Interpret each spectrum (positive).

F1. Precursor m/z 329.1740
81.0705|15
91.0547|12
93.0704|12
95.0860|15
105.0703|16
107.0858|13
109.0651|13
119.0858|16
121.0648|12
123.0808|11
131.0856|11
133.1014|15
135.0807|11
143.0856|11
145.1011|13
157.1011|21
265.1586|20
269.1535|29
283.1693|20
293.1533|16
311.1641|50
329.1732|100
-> Unassigned. RT = 491 s

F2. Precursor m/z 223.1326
81.0705|17 C6H9+
85.0290|49 C4H5O2+
93.0704|18 C7H9+
95.0860|22 C7H11+
107.0859|63 C8H11+
109.1015|27 C8H13+
119.0858|16 C9H11+
121.1014|37
123.0806|17 C8H11O+
125.0962|48 C8H13O+
135.1168|19 C10H15+
139.1117|21 C9H15O+
145.1012|27 C11H13+
149.0960|41 C10H13O+
159.1167|22 C12H15+
163.1117|51 C11H15O+
165.0910|20 C10H13O2+
177.1274|30 C12H17O+
181.1223|34 C11H17O2+
191.1066|15 C12H15O2+
205.1223|67 C13H17O2+
223.1322|100 C13H19O3+ precursor
-> The ion is C13H19O3+. (p = 1.00). RT = 492 s

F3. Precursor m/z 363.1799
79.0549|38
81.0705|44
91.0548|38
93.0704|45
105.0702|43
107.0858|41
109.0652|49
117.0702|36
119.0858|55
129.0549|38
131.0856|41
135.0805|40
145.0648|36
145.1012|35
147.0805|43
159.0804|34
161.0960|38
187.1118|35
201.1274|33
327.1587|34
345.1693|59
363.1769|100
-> Unknown. RT = 488 s

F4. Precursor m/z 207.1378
81.0705|4 C6H9+
85.0289|19 C4H5O2+
93.0703|2 C7H9+
95.0860|1 C7H11+
105.0702|2 C8H9+
107.0858|2 C8H11+
109.1015|9 C8H13+
119.0857|3 C9H11+
121.1013|2
123.1169|15 C9H15+
133.1013|1
145.1012|1 C11H13+
147.0804|3 C10H11O+
147.1168|3 C11H15+
149.0961|5 C10H13O+
151.0754|1 C9H11O2+
161.0962|1 C11H13O+
161.1324|2 C12H17+
165.1274|3 C11H17O+
171.1167|2 C13H15+
189.1273|4 C13H17O+
207.1379|100 C13H19O2+ precursor
-> The ion is C13H19O2+. (p = 0.99). RT = 498 s

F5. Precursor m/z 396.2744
79.0549|47 C6H7+
81.0705|49 C6H9+
91.0548|82 C7H7+
93.0704|60 C7H9+
105.0703|62 C8H9+
107.0859|39 C8H11+
117.0701|78 C9H9+
119.0858|73 C9H11+
121.1014|40
129.0700|59 C10H9+
131.0857|100 C10H11+
133.1013|42
143.0856|64 C11H11+
145.1013|55 C11H13+
155.0855|34 C12H11+
157.1012|54 C12H13+
159.1168|33 C12H15+
169.1011|45 C13H13+
171.1168|45 C13H15+
181.1010|34 C14H13+
183.1168|37 C14H15+
185.1325|33 C14H17+
-> Ion C22H38NO5+, likely [M+NH4]+ of C22H34O5; structure open. (p = 0.89). RT = 494 s

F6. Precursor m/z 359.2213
79.0548|78 C6H7+
81.0705|89 C6H9+
91.0547|91 C7H7+
93.0703|100 C7H9+
95.0496|59 C6H7O+
95.0859|71 C7H11+
105.0702|88 C8H9+
107.0858|72 C8H11+
109.0651|64 C7H9O+
117.0700|83 C9H9+
119.0856|81 C9H11+
121.0650|51 C8H9O+
129.0699|64 C10H9+
131.0856|93 C10H11+
133.1012|61
135.0804|58 C9H11O+
143.0856|68 C11H11+
145.1012|71 C11H13+
151.1118|60 C10H15O+
157.1010|55 C12H13+
341.2115|59 C22H29O3+
359.2226|78 C22H31O4+ precursor
-> Ion C22H31O4+, likely [M+H]+ of C22H30O4; structure open. (p = 0.96). RT = 489 s.
Candidates for C22H30O4 [M+H]+, with the chance of each: 0.24 Canrenoic acid, CC12CCC(=O)C=C1C=CC1C2CCC2(C)C1CCC2(O)CCC(=O)O; 0.04 13-epi-13-J4-NeuroP, CCC1C(=O)C=CC1C=CC(O)CC=CCC=CCC=CCCC(=O)O; 0.72 not listed

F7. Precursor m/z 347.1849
79.0548|27 C6H7+
81.0705|35 C6H9+
93.0704|33 C7H9+
97.0652|31 C6H9O+
101.0601|36 C5H9O2+
105.0703|35 C8H9+
107.0858|31 C8H11+
109.0651|30 C7H9O+
115.0757|39 C6H11O2+
119.0858|38 C9H11+
121.0650|29 C8H9O+
131.0856|31 C10H11+
133.1013|32
135.0805|40 C9H11O+
145.1012|35 C11H13+
157.1012|58 C12H13+
203.1067|57 C13H15O2+
269.1535|27 C18H21O2+
283.1689|37 C19H23O2+
311.1646|55 C20H23O3+
329.1744|57 C20H25O4+
347.1837|100 C20H27O5+ precursor
-> The ion is C20H27O5+. (p = 1.00). RT = 493 s

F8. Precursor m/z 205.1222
81.0705|3 C6H9+
85.0290|15 C4H5O2+
91.0548|4 C7H7+
93.0704|4 C7H9+
105.0702|4 C8H9+
107.0859|5 C8H11+
109.0651|3 C7H9O+
117.0701|5 C9H9+
119.0858|8 C9H11+
121.1014|8
131.0857|6 C10H11+
145.0648|3 C10H9O+
145.1013|16 C11H13+
147.0805|4 C10H11O+
149.0598|7 C9H9O2+
159.0805|3 C11H11O+
159.1169|9 C12H15+
163.0753|5 C10H11O2+
163.1117|9 C11H15O+
177.1274|5 C12H17O+
187.1118|7 C13H15O+
205.1224|100 C13H17O2+ precursor
-> The ion is C13H17O2+. (p = 0.99). RT = 498 s

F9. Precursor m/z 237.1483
93.0704|16 C7H9+
95.0860|18 C7H11+
107.0859|25 C8H11+
109.1015|22 C8H13+
121.1014|24
131.0856|19 C10H11+
133.1012|18
135.0805|18 C9H11O+
137.0961|15 C9H13O+
141.0546|16 C7H9O3+
145.1012|17 C11H13+
149.1325|23 C11H17+
159.1168|29 C12H15+
161.0960|18 C11H13O+
173.1325|35 C13H17+
177.0912|16 C11H13O2+
177.1274|43 C12H17O+
179.1066|46 C11H15O2+
191.1430|31 C13H19O+
195.1379|36 C12H19O2+
219.1379|69 C14H19O2+
237.1480|100 C14H21O3+ precursor
-> Ion C14H21O3+, likely [M+H]+ of C14H20O3; structure open. (p = 0.76). RT = 492 s

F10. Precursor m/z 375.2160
79.0548|21 C6H7+
81.0705|21 C6H9+
91.0547|24 C7H7+
93.0704|27 C7H9+
95.0496|18 C6H7O+
105.0703|25 C8H9+
107.0495|18 C7H7O+
107.0859|18 C8H11+
109.0651|24 C7H9O+
117.0702|22 C9H9+
119.0857|22 C9H11+
121.0650|17 C8H9O+
129.0701|21 C10H9+
131.0856|24 C10H11+
133.1012|20
135.0806|19 C9H11O+
143.0856|22 C11H11+
145.1012|19 C11H13+
147.0805|18 C10H11O+
157.1011|18 C12H13+
357.2065|18
375.2154|100 C22H31O5+ precursor
-> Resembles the [M+H]+ spectrum of Canrenoic acid (CC12CCC(=O)C=C1C=CC1C2CCC2(C)C1CCC2(O)CCC(=O)O, m/z 359.2217); the precursor differs by +O. So [M+H]+ of C22H30O5. Reads as an extra oxygen (hydroxylated or oxidized form). The link is tentative. RT = 494 s

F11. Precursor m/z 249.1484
83.0498|23 C5H7O+
91.0547|21 C7H7+
105.0703|35 C8H9+
119.0858|100 C9H11+
121.1014|22
123.0806|42 C8H11O+
145.1012|23 C11H13+
147.0805|26 C10H11O+
147.1168|20 C11H15+
149.0962|26 C10H13O+
161.1325|24 C12H17+
165.0911|64 C10H13O2+
171.1168|26 C13H15+
173.0961|19 C12H13O+
175.0754|25 C11H11O2+
185.1326|21 C14H17+
187.1481|19 C14H19+
189.1274|47 C13H17O+
203.1431|29 C14H19O+
213.1273|31 C15H17O+
231.1379|52 C15H19O2+
249.1478|89 C15H21O3+ precursor
-> Ion C15H21O3+, likely [M+H]+ of C15H20O3; structure open. (p = 0.78). RT = 497 s

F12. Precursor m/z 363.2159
79.0549|36 C6H7+
81.0705|34 C6H9+
91.0548|35 C7H7+
93.0704|42 C7H9+
95.0860|28 C7H11+
105.0702|35 C8H9+
107.0495|27 C7H7O+
107.0859|43 C8H11+
109.0652|49 C7H9O+
117.0701|31 C9H9+
119.0858|42 C9H11+
121.0650|27 C8H9O+
131.0856|36 C10H11+
133.1013|32
135.0806|44 C9H11O+
145.1013|28 C11H13+
147.0805|32 C10H11O+
149.0960|33
161.0962|31 C11H13O+
173.0962|27 C12H13O+
345.1695|28
363.2141|100 C21H31O5+ precursor
-> [M+H]+ of C21H30O5. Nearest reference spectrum Hydrocortisone, CC12CCC(=O)C=C1CCC1C2C(O)CC2(C)C1CCC2(O)C(=O)CO; the fit is partial, so an isomer is as likely. Belongs to Steroids and steroid derivatives. RT = 494 s

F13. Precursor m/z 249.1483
83.0497|19 C5H7O+
91.0547|18 C7H7+
105.0702|32 C8H9+
111.0443|22 C6H7O2+
119.0857|100 C9H11+
121.1013|21
123.0806|48 C8H11O+
145.1011|19 C11H13+
147.0804|22 C10H11O+
147.1168|18 C11H15+
149.0960|15 C10H13O+
161.1323|25 C12H17+
165.0909|65 C10H13O2+
171.1166|17 C13H15+
173.0960|16 C12H13O+
185.1325|15 C14H17+
187.1480|34 C14H19+
189.1272|38 C13H17O+
203.1429|18 C14H19O+
213.1273|28 C15H17O+
231.1378|36 C15H19O2+
249.1478|60 C15H21O3+ precursor
-> Ion C15H21O3+, likely [M+H]+ of C15H20O3; structure open. (p = 0.78). RT = 490 s

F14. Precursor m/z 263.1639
81.0705|8 C6H9+
105.0703|8 C8H9+
107.0859|8 C8H11+
109.0651|7 C7H9O+
119.0858|11 C9H11+
121.1014|7
123.0443|12 C7H7O2+
131.0857|7 C10H11+
133.1013|10
143.0856|7 C11H11+
147.0804|11 C10H11O+
157.1012|8 C12H13+
159.1168|7 C12H15+
161.0961|12 C11H13O+
185.1324|8 C14H17+
189.0910|9 C12H13O2+
203.1067|8 C13H15O2+
203.1430|9 C14H19O+
207.1015|8 C12H15O3+
245.1169|8
245.1534|16 C16H21O2+
263.1638|100 C16H23O3+ precursor
-> The ion is C16H23O3+. (p = 1.00). RT = 496 s

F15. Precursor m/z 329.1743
79.0548|11 C6H7+
81.0706|14 C6H9+
93.0704|14 C7H9+
95.0860|11 C7H11+
105.0703|14 C8H9+
109.0652|14 C7H9O+
119.0857|17 C9H11+
121.0650|13 C8H9O+
131.0856|14 C10H11+
133.1013|17
135.0807|11 C9H11O+
143.0854|12 C11H11+
145.1012|15 C11H13+
157.1012|33 C12H13+
159.0805|11 C11H11O+
223.1482|15 C17H19+
265.1585|23 C19H21O+
269.1534|38 C18H21O2+
283.1693|26 C19H23O2+
293.1531|24 C20H21O2+
311.1637|57 C20H23O3+
329.1733|100 C20H25O4+ precursor
-> The ion is C20H25O4+. (p = 1.00). RT = 497 s

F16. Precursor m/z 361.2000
79.0548|13 C6H7+
81.0705|20 C6H9+
91.0547|14 C7H7+
93.0704|15 C7H9+
95.0497|11 C6H7O+
95.0860|12 C7H11+
105.0703|15 C8H9+
107.0859|12 C8H11+
109.0651|17 C7H9O+
117.0700|10 C9H9+
119.0858|14 C9H11+
121.0649|13 C8H9O+
121.1014|12
126.0220|15
131.0856|15 C10H11+
135.0804|12 C9H11O+
145.1011|14 C11H13+
157.1010|12 C12H13+
161.0960|12 C11H13O+
163.1118|13 C11H15O+
343.1907|14 C21H27O4+
361.1993|100 C21H29O5+ precursor
-> The ion is C21H29O5+. (p = 1.00). RT = 488 s

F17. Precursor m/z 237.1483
83.0497|10 C5H7O+
83.0861|10 C6H11+
93.0704|11 C7H9+
95.0860|13 C7H11+
107.0859|19 C8H11+
109.1015|16 C8H13+
111.0443|11 C6H7O2+
121.1013|14
131.0856|14 C10H11+
133.1012|10
141.0546|18 C7H9O3+
145.1012|15 C11H13+
149.1325|14 C11H17+
159.1168|17 C12H15+
173.1325|46 C13H17+
177.0911|10 C11H13O2+
177.1273|20 C12H17O+
179.1066|23 C11H15O2+
191.1429|38 C13H19O+
195.1379|25 C12H19O2+
219.1378|100 C14H19O2+
237.1479|49 C14H21O3+ precursor
-> Ion C14H21O3+, likely [M+H]+ of C14H20O3; structure open. (p = 0.92). RT = 486 s

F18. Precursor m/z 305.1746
79.0548|24 C6H7+
81.0705|35 C6H9+
91.0548|23 C7H7+
93.0704|29 C7H9+
95.0860|23 C7H11+
105.0703|23 C8H9+
107.0860|24 C8H11+
109.0652|72 C7H9O+
119.0858|32 C9H11+
121.1015|30
123.0806|38 C8H11O+
131.0856|22 C10H11+
133.1012|20
143.0857|21 C11H11+
145.1011|21 C11H13+
151.0755|23 C9H11O2+
157.1012|20 C12H13+
169.0862|43 C9H13O3+
213.0910|25
269.1538|29 C18H21O2+
287.1644|65 C18H23O3+
305.1740|100 C18H25O4+ precursor
-> The ion is C18H25O4+. (p = 1.00). RT = 498 s

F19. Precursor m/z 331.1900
81.0705|22 C6H9+
91.0547|17 C7H7+
93.0703|21 C7H9+
95.0860|18 C7H11+
105.0702|23 C8H9+
107.0859|32 C8H11+
109.0652|21 C7H9O+
119.0858|22 C9H11+
121.0650|21 C8H9O+
125.0963|20 C8H13O+
131.0856|20 C10H11+
133.1012|18
143.0856|17 C11H11+
145.1011|17 C11H13+
147.0805|19 C10H11O+
149.0961|17 C10H13O+
157.1012|19 C12H13+
159.0804|19 C11H11O+
161.0961|26 C11H13O+
295.1696|20 C20H23O2+
313.1801|38 C20H25O3+
331.1895|100 C20H27O4+ precursor
-> The ion is C20H27O4+. (p = 1.00). RT = 488 s

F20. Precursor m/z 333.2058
79.0549|37 C6H7+
81.0705|53 C6H9+
91.0547|40 C7H7+
93.0704|52 C7H9+
95.0496|41 C6H7O+
95.0860|44 C7H11+
105.0703|49 C8H9+
107.0859|49 C8H11+
109.0651|53 C7H9O+
109.1015|38 C8H13+
119.0858|55 C9H11+
131.0856|48 C10H11+
133.1013|48
135.0806|36 C9H11O+
145.1012|47 C11H13+
149.0961|40 C10H13O+
157.1011|39 C12H13+
161.0960|48 C11H13O+
297.1854|36 C20H25O2+
315.1589|45
315.1959|60 C20H27O3+
333.2056|100 C20H29O4+ precursor
-> The ion is C20H29O4+. (p = 1.00). RT = 494 s

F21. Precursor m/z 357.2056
79.0548|45 C6H7+
81.0705|54 C6H9+
91.0547|38 C7H7+
93.0704|44 C7H9+
95.0496|30 C6H7O+
95.0861|46 C7H11+
105.0703|54 C8H9+
107.0496|44 C7H7O+
107.0860|31 C8H11+
109.0652|42 C7H9O+
117.0700|33 C9H9+
119.0857|40 C9H11+
129.0699|31 C10H9+
131.0857|43 C10H11+
135.0441|35 C8H7O2+
143.0857|32 C11H11+
145.1013|37 C11H13+
147.0804|27 C10H11O+
161.0961|28 C11H13O+
297.1850|26 C20H25O2+
339.1960|38 C22H27O3+
357.2054|100 C22H29O4+ precursor
-> The ion is C22H29O4+. (p = 1.00). RT = 495 s

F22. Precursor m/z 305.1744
79.0548|16 C6H7+
81.0704|30 C6H9+
93.0703|18 C7H9+
95.0860|19 C7H11+
105.0702|20 C8H9+
107.0859|19 C8H11+
109.0651|87 C7H9O+
109.1015|18 C8H13+
111.0444|15 C6H7O2+
119.0858|22 C9H11+
121.1014|27
123.0806|51 C8H11O+
131.0856|17 C10H11+
143.0855|16 C11H11+
145.1012|16 C11H13+
151.0753|22 C9H11O2+
157.1011|16 C12H13+
169.0861|59 C9H13O3+
189.1273|21 C13H17O+
269.1535|17 C18H21O2+
287.1641|36 C18H23O3+
305.1741|100 C18H25O4+ precursor
-> The ion is C18H25O4+. (p = 1.00). RT = 491 s

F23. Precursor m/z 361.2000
79.0548|19 C6H7+
81.0705|24 C6H9+
91.0547|23 C7H7+
93.0704|24 C7H9+
95.0860|18 C7H11+
105.0703|21 C8H9+
107.0859|20 C8H11+
109.0652|22 C7H9O+
117.0700|18 C9H9+
119.0858|25 C9H11+
121.1013|13
129.0699|15 C10H9+
131.0856|24 C10H11+
133.1013|18
135.0806|14 C9H11O+
143.0856|19 C11H11+
145.1012|20 C11H13+
147.0805|13 C10H11O+
157.1011|19 C12H13+
169.1010|17 C13H13+
343.1904|14 C21H27O4+
361.1992|100 C21H29O5+ precursor
-> The ion is C21H29O5+. (p = 1.00). RT = 496 s

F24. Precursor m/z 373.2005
79.0549|19 C6H7+
81.0705|20 C6H9+
91.0547|19 C7H7+
93.0705|19 C7H9+
95.0497|14 C6H7O+
105.0702|21 C8H9+
107.0495|17 C7H7O+
107.0860|16 C8H11+
109.0652|22 C7H9O+
117.0702|18 C9H9+
119.0858|17 C9H11+
121.0651|13 C8H9O+
129.0701|16 C10H9+
131.0856|17 C10H11+
133.1012|15
135.0806|16 C9H11O+
143.0856|15 C11H11+
145.1012|14 C11H13+
147.0805|17 C10H11O+
161.0961|14 C11H13O+
355.1903|22
373.1993|100 C22H29O5+ precursor
-> Level 3: related to the [M+H]+ ion of Canrenoic acid, CC12CCC(=O)C=C1C=CC1C2CCC2(C)C1CCC2(O)CCC(=O)O, with +O -H2 (+13.9793 Da). That gives C22H28O5 ([M+H]+). The scaffold is a hypothesis. RT = 496 s

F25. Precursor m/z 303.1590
79.0549|18 C6H7+
81.0705|20 C6H9+
91.0547|20 C7H7+
93.0704|22 C7H9+
95.0497|17 C6H7O+
95.0860|18 C7H11+
105.0703|23 C8H9+
107.0859|20 C8H11+
109.0651|18 C7H9O+
119.0858|22 C9H11+
121.0650|17 C8H9O+
131.0857|20 C10H11+
133.1013|18
145.1012|22 C11H13+
147.0805|18 C10H11O+
157.1010|20 C12H13+
159.1167|20 C12H15+
161.0961|17 C11H13O+
257.1535|18 C17H21O2+
285.1488|34 C18H21O3+
285.1855|28
303.1581|100 C18H23O4+ precursor
-> The ion is C18H23O4+. (p = 1.00). RT = 499 s

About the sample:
Source given for the study: environmental samples
Mass spectrometer: Q Exactive
Extract: PPL solid-phase extraction
Material: seawater dissolved organic matter
Project: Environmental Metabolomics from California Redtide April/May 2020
